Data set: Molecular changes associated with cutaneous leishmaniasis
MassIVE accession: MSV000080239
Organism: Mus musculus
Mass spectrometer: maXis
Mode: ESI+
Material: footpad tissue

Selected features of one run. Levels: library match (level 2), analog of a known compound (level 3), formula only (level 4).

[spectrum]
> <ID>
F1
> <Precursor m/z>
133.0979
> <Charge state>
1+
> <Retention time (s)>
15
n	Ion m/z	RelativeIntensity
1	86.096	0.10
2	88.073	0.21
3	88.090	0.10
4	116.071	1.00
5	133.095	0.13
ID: Ion C5H13N2O2+, likely [M+H]+ of C5H12N2O2; structure open. Estimated probability 0.91.
Structure candidates for C5H12N2O2 [M+H]+, most likely first: 2-(2-aminoethoxy)propanamide, CC(OCCN)C(N)=O (13%) | N-(2-aminoethyl)-2-hydroxy-N-methylacetamide, CN(CCN)C(=O)CO (4%) | other (83%)

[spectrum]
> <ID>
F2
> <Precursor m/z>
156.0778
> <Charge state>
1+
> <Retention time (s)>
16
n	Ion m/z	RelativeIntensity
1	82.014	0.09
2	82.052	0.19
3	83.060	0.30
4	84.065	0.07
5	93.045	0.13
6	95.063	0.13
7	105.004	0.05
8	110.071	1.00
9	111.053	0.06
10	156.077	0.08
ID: Neutral losses: CH2O2 (formic acid (or H2O + CO)) to 110.071. Marker ions: 110.071 histidine immonium. C6H9N3O2, seen as [M+H]+. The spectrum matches histidine, NC(Cc1cnc[nH]1)C(=O)O (MSI level 2). (Organic acids and derivatives > Carboxylic acids and derivatives)

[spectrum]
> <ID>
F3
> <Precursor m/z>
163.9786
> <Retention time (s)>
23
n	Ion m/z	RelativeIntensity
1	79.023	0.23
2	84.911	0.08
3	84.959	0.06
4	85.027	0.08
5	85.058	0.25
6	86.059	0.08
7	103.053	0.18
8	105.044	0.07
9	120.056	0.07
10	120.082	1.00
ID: Unassigned.
